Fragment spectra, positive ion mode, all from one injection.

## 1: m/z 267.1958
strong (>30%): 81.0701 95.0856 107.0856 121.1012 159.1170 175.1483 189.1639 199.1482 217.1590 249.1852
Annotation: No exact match. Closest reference: 7-methylidene-10-oxo-4-propan-2-ylundec-5-enoic acid, C=C(C=CC(CCC(=O)O)C(C)C)CCC(C)=O ([M+H]+ 253.1798), shifted by +14.0157 (+CH2). Likely C16H26O3, observed as [M+H]+. Treat the relationship as a lead only. RT = 613 s

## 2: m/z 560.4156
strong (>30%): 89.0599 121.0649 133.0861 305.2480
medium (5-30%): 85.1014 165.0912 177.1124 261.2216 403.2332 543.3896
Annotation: Peaks explained: 305.2480 C20H33O2+, 165.0912 C10H13O2+, 121.0649 C8H9O+, 85.1014 C6H13+. Likely formula C30H54O8 ([M+NH4]+, ion C30H58NO8+). Estimated probability 0.99. RT = 655 s

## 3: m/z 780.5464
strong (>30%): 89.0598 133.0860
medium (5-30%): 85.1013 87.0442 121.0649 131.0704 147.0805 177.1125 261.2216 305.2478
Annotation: Assigned ions: 305.2478 C20H33O2+, 133.0860 C6H13O3+, 89.0598 C4H9O2+. Likely formula C40H74O13 ([M+NH4]+, ion C40H78NO13+). Estimated probability 0.91. RT = 647 s.
Candidates for C40H74O13 [M+NH4]+, with the chance of each: CCCCCCCCCCc1ccc(OCCOCCOCCOCCOCCOCCOCCOCCOCCOCCOCCOCCO)cc1 (in silico) (0.13); not listed (0.87)

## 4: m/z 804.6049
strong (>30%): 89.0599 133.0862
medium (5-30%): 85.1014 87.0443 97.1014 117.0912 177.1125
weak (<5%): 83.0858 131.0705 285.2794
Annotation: Assigned ions: 177.1125 C8H17O4+, 133.0862 C6H13O3+, 89.0599 C4H9O2+, 85.1014 C6H13+. Likely formula C40H82O14 ([M+NH4]+, ion C40H86NO14+). Estimated probability 0.93. RT = 677 s.
Candidates for C40H82O14 [M+NH4]+, with the chance of each: CCCCCCCCCCCCCCOCCOCCOCCOCCOCCOCCOCCOCCOCCOCCOCCOCCOCCO (0.49); not listed (0.51)

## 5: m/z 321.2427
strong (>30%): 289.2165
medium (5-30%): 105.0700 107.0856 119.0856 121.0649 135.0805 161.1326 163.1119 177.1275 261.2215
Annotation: Fragments: 289.2165 C19H29O2+, 261.2215 C18H29O+. The ion is C20H33O3+. Estimated probability 1.00. RT = 660 s

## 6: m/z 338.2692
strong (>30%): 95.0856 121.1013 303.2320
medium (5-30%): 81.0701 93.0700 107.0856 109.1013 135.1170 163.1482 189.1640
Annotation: Fragment formulas: 121.1013 C9H13+, 95.0856 C7H11+. Likely formula C20H32O3 ([M+NH4]+, ion C20H36NO3+). Estimated probability 0.87. RT = 623 s

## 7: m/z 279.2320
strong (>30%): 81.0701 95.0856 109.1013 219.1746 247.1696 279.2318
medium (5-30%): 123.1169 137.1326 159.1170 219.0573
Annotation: The ion is C18H31O2+. Class: Fatty Acyls. Estimated probability 1.00. RT = 617 s

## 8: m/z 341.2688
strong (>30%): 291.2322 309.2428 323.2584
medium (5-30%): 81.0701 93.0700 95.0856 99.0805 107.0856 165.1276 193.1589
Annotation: Likely formula C20H36O4 ([M+H]+, ion C20H37O4+). Estimated probability 0.87. RT = 649 s

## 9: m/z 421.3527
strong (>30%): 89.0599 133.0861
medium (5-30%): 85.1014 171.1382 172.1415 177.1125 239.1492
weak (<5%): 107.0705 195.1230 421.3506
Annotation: Main product ions: 239.1492 C10H23O6+, 195.1230 C8H19O5+, 85.1014 C6H13+. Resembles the [M+H]+ spectrum of Laureth-5 (CCCCCCCCCCCCOCCOCCOCCOCCOCCO, m/z 407.3367); the precursor differs by +CH2. So [M+H]+ of C23H48O6. Treat the relationship as a lead only. RT = 670 s

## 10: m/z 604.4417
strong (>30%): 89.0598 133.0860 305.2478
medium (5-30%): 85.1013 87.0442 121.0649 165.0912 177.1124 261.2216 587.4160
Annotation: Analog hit: Nonoxynol-9 | CCCCCCCCCc1ccc(OCCOCCOCCOCCOCCOCCOCCOCCOCCO)cc1 | [M+NH4]+ | delta -30.0106 | -CH2O. That gives C32H58O9 ([M+NH4]+). The formula is firmer than the structure. RT = 649 s

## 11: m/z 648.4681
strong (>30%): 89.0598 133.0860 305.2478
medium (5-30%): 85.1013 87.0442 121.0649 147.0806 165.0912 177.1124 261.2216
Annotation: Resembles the [M+NH4]+ spectrum of Nonoxynol-9 (CCCCCCCCCc1ccc(OCCOCCOCCOCCOCCOCCOCCOCCOCCO)cc1, m/z 634.4525); the precursor differs by +CH2. Formula C34H62O10, [M+NH4]+. Reads as one more CH2 (methylated form or homolog). RT = 650 s

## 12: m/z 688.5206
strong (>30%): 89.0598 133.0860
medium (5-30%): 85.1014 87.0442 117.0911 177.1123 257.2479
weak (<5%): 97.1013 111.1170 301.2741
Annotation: Fragment formulas: 177.1123 C8H17O4+, 133.0860 C6H13O3+, 89.0598 C4H9O2+. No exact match. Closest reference: Polidocanol, CCCCCCCCCCCCOCCOCCOCCOCCOCCOCCOCCOCCOCCO ([M+NH4]+ 600.4681), shifted by +88.0524 (+C4H8O2). Ion C34H74NO12+, neutral C34H70O12. The formula is firmer than the structure. RT = 650 s

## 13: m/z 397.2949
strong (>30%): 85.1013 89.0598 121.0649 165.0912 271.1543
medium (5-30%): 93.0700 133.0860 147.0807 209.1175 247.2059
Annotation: The ion is C23H41O5+. Estimated probability 1.00. RT = 646 s

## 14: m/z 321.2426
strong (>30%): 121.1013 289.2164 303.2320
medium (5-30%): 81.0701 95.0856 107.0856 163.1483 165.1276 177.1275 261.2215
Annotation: Likely formula C20H32O3 ([M+H]+, ion C20H33O3+). Estimated probability 0.87. RT = 624 s

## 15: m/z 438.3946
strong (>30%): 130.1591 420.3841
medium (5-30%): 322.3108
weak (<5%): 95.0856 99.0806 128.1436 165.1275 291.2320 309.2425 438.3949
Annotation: Likely formula C27H51NO3 ([M+H]+, ion C27H52NO3+). Estimated probability 0.95. RT = 679 s

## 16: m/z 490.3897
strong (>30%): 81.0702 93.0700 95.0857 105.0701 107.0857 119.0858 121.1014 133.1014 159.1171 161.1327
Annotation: Fragments: 121.1014 C9H13+, 119.0858 C9H11+, 107.0857 C8H11+, 95.0857 C7H11+, 93.0700 C7H9+, 81.0702 C6H9+. Likely formula C30H48O4 ([M+NH4]+, ion C30H52NO4+). Class: Prenol lipids. Estimated probability 0.96. RT = 677 s

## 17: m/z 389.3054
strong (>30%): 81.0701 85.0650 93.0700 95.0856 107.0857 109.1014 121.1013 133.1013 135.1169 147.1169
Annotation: Peaks explained: 121.1013 C9H13+, 95.0856 C7H11+, 93.0700 C7H9+, 81.0701 C6H9+. The ion is C25H41O3+. Estimated probability 1.00. RT = 661 s

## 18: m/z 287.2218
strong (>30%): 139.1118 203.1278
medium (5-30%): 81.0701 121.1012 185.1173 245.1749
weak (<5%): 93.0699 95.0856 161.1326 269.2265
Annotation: Main product ions: 203.1278 C10H19O4+, 139.1118 C9H15O+, 121.1012 C9H13+. Likely formula C16H30O4 ([M+H]+, ion C16H31O4+). Estimated probability 0.98. RT = 650 s.
Candidates for C16H30O4 [M+H]+, with the chance of each: Diisopropyl sebacate, CC(C)OC(=O)CCCCCCCCC(=O)OC(C)C (0.30); not listed (0.70)

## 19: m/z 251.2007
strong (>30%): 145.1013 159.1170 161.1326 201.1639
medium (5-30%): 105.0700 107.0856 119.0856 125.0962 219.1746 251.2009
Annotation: The ion is C16H27O2+. Estimated probability 1.00. RT = 624 s

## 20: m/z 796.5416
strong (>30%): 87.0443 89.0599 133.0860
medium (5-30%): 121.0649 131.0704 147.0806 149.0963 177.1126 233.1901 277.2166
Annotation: Likely formula C40H74O14 ([M+NH4]+, ion C40H78NO14+). Estimated probability 0.97. RT = 625 s.
Candidates for C40H74O14 [M+NH4]+, with the chance of each: Triton X-100.13, CC(C)(C)CC(C)(C)c1ccc(OCCOCCOCCOCCOCCOCCOCCOCCOCCOCCOCCOCCOCCO)cc1 (0.48); CCCCCCCCc1ccc(OCCOCCOCCOCCOCCOCCOCCOCCOCCOCCOCCOCCOCCO)cc1 (0.15); not listed (0.37)

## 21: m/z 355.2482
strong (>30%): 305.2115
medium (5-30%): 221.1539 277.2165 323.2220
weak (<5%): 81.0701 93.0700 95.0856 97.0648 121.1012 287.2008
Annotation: Likely formula C20H34O5 ([M+H]+, ion C20H35O5+). Estimated probability 0.88. RT = 618 s

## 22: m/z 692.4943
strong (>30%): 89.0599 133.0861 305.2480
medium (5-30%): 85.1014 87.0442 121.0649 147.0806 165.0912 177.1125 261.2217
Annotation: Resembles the [M+NH4]+ spectrum of Nonoxynol-9 (CCCCCCCCCc1ccc(OCCOCCOCCOCCOCCOCCOCCOCCOCCO)cc1, m/z 634.4525); the precursor differs by +C3H6O. Formula C36H66O11, [M+NH4]+. Treat the relationship as a lead only. RT = 648 s

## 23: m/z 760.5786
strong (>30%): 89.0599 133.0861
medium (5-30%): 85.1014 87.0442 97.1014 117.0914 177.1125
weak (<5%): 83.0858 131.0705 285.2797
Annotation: Likely formula C38H78O13 ([M+NH4]+, ion C38H82NO13+). Estimated probability 0.97. RT = 678 s.
Candidates for C38H78O13 [M+NH4]+, with the chance of each: CCCCCCCCCCCCCCOCCOCCOCCOCCOCCOCCOCCOCCOCCOCCOCCOCCO (0.30); not listed (0.70)

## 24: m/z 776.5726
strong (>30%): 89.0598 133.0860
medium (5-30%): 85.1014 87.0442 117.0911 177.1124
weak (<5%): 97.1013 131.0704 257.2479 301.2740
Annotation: Likely formula C38H78O14 ([M+NH4]+, ion C38H82NO14+). Estimated probability 0.91. RT = 648 s.
Candidates for C38H78O14 [M+NH4]+, with the chance of each: CCCCCCCCCCCCOCCOCCOCCOCCOCCOCCOCCOCCOCCOCCOCCOCCOCCO (0.30); not listed (0.70)

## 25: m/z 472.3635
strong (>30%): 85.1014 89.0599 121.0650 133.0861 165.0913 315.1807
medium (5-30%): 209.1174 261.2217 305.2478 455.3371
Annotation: Likely formula C26H46O6 ([M+NH4]+, ion C26H50NO6+). Estimated probability 0.99. RT = 654 s.
Candidates for C26H46O6 [M+NH4]+, with the chance of each: CCCCCCCC(C)(C)c1ccc(OCCOCCOCCOCCOCCO)cc1 (in silico) (0.07); CCCCCCCCCCc1ccc(OCCOCCOCCOCCOCCO)cc1 (in silico) (0.06); not listed (0.87)

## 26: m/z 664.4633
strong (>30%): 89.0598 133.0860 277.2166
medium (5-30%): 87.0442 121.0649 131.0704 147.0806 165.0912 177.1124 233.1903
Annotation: Level 3: related to the [M+NH4]+ ion of Nonoxynol-9, CCCCCCCCCc1ccc(OCCOCCOCCOCCOCCOCCOCCOCCOCCO)cc1, with +CH2O (+30.0106 Da). Ion C34H66NO11+, neutral C34H62O11. Treat the relationship as a lead only. RT = 627 s

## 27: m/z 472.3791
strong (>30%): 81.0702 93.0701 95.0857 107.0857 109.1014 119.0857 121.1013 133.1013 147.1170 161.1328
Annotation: The ion is C30H50NO3+. Estimated probability 1.00. RT = 678 s

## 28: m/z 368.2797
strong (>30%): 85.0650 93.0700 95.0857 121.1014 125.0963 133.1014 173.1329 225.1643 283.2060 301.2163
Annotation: Best ion formula, uncertain: C21H38NO4+. Estimated probability 0.81. RT = 622 s

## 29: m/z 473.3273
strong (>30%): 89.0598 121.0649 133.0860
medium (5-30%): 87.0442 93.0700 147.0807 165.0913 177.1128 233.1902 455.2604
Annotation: Best ion formula, uncertain: C29H45O5+. Another ion of the same compound would help confirm this. Estimated probability 0.56. RT = 620 s

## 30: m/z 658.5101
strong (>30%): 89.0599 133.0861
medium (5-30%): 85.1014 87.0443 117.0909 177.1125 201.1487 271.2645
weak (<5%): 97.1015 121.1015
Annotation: Assigned ions: 133.0861 C6H13O3+, 89.0599 C4H9O2+. Level 3: related to the [M+NH4]+ ion of Polidocanol, CCCCCCCCCCCCOCCOCCOCCOCCOCCOCCOCCOCCOCCO, with +C3H6O (+58.0419 Da). Formula C33H68O11, [M+NH4]+. Treat the relationship as a lead only. RT = 668 s

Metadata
Source given for the study: environmental samples
MS platform: Q Exactive
Study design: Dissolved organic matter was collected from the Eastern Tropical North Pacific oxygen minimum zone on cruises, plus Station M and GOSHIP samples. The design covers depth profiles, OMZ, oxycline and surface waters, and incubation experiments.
This injection: setting: Station M; material: dissolved organic matter from seawater (PPL extract); method: C18 reverse phase, Q Exactive, positive ESI; extract: solid phase extraction (PPL), methanol
Dataset: Lab ETNP 2017 and 2018
Accession: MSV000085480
